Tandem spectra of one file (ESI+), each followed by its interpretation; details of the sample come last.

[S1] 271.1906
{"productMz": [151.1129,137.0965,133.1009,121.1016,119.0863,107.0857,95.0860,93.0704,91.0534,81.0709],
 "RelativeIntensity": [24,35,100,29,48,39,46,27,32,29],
 "assignment": ["C10H15O+","C9H13O+","C10H13+","C9H13+","C9H11+","C8H11+","C7H11+","C7H9+","","C6H9+"]}
Which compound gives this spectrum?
Ion C15H27O4+, likely [M+H]+ of C15H26O4; structure open. (p = 0.95). It comes off at 329 s.

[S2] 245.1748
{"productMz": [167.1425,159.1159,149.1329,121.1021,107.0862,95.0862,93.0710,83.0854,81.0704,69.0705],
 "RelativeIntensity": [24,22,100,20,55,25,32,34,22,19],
 "assignment": ["C11H19O+","","C11H17+","C9H13+","C8H11+","C7H11+","C7H9+","C6H11+","C6H9+","C5H9+"]}
What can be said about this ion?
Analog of Dodecanedioic acid (O=C(O)CCCCCCCCCCC(=O)O); mass difference +14.0157, +CH2. That gives C13H24O4 ([M+H]+). Probably one more CH2 (methylated form or homolog); the site is not known. The formula is firmer than the structure. It comes off at 337 s.

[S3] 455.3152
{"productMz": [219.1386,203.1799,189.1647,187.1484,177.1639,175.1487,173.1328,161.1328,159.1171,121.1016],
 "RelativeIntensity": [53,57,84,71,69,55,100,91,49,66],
 "assignment": ["C14H19O2+","C15H23+","C14H21+","C14H19+","C13H21+","C13H19+","C13H17+","C12H17+","C12H15+","C9H13+"]}
Which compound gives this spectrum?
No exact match. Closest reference: Platanic acid, CC(=O)C1CCC2(C(=O)O)CCC3(C)C(CCC4C5(C)CCC(O)C(C)(C)C5CCC43C)C12 ([M+H]+ 459.3469), shifted by -4.0313 (-H4). Formula C29H42O4, [M+H]+. Probably four fewer hydrogens (two more double bonds or rings); the site is not known. The formula is firmer than the structure. It comes off at 332 s.

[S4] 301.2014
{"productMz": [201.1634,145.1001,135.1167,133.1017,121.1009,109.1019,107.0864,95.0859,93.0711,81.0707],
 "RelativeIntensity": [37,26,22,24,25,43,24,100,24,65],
 "assignment": ["C15H21+","","C10H15+","C10H13+","C9H13+","C8H13+","C8H11+","C7H11+","C7H9+","C6H9+"]}
Which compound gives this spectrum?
Ion C16H29O5+, likely [M+H]+ of C16H28O5; structure open. (p = 0.95). It comes off at 294 s.

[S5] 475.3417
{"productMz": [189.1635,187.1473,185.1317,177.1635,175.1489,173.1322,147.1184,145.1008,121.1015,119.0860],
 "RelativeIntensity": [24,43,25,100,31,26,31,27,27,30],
 "assignment": ["C14H21+","","","C13H21+","C13H19+","C13H17+","","C11H13+","C9H13+","C9H11+"]}
Annotation?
Ion C29H47O5+, likely [M+H]+ of C29H46O5; structure open. (p = 0.92). It comes off at 308 s.

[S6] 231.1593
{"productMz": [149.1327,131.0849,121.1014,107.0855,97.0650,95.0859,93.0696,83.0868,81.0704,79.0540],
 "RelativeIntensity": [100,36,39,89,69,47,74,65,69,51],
 "assignment": ["C11H17+","C10H11+","C9H13+","C8H11+","C6H9O+","C7H11+","C7H9+","","C6H9+","C6H7+"]}
Best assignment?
Ion C12H23O4+, likely [M+H]+ of C12H22O4; structure open. (p = 0.94). It comes off at 288 s.

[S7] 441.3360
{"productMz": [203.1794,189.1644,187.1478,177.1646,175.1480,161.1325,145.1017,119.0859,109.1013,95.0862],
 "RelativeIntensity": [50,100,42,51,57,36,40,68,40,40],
 "assignment": ["C15H23+","C14H21+","C14H19+","C13H21+","C13H19+","C12H17+","C11H13+","C9H11+","C8H13+","C7H11+"]}
What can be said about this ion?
Composition C29H45O3+; not identified further. (p = 1.00). It comes off at 340 s.

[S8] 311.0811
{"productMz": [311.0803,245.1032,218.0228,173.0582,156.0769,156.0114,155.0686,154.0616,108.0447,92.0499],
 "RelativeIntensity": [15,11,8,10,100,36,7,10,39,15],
 "assignment": ["C12H15N4O4S+ (precursor)","C12H13N4O2+","C6H8N3O4S+","C9H7N3O+•","C6H10N3O2+","C6H6NO2S+","","C6H8N3O2+","C6H6NO+","C6H6N+"]}
Identity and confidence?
Composition C12H15N4O4S+; not identified further. Likely class: Benzene and substituted derivatives. (p = 1.00). It comes off at 234 s.

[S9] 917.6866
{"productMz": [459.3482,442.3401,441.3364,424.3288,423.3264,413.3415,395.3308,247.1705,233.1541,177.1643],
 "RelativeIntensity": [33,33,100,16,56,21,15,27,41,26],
 "assignment": ["C29H47O4+","","C29H45O3+","","C29H43O2+","C28H45O2+","C28H43O+","C16H23O2+","C15H21O2+","C13H21+"]}
Best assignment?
Composition C58H93O8+; not identified further. (p = 0.94). It comes off at 363 s.

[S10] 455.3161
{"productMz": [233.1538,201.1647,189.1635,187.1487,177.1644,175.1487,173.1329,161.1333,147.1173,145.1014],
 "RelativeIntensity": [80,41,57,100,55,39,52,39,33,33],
 "assignment": ["C15H21O2+","C15H21+","C14H21+","C14H19+","C13H21+","C13H19+","C13H17+","C12H17+","C11H15+","C11H13+"]}
What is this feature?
Composition C29H43O4+; not identified further. (p = 1.00). It comes off at 367 s.

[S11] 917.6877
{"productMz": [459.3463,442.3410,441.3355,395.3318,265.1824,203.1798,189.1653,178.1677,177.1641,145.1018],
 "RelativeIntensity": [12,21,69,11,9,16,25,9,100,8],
 "assignment": ["","","","C28H43O+","","C15H23+","","","C13H21+","C11H13+"]}
What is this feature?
Composition C58H93O8+; not identified further. (p = 0.94). It comes off at 341 s.

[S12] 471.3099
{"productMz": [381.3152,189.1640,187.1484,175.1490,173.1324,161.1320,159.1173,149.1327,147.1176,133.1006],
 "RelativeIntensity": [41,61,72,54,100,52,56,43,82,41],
 "assignment": ["C27H41O+","C14H21+","C14H19+","C13H19+","C13H17+","C12H17+","C12H15+","C11H17+","C11H15+","C10H13+"]}
Which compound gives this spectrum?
Composition C29H43O5+; not identified further. (p = 1.00). It comes off at 343 s.

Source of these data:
Source: Ceratotherium simum simum
Acquired on: maXis
Preparation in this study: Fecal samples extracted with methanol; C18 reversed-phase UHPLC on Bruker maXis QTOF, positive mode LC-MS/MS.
Extract: methanol
Material: feces
Method: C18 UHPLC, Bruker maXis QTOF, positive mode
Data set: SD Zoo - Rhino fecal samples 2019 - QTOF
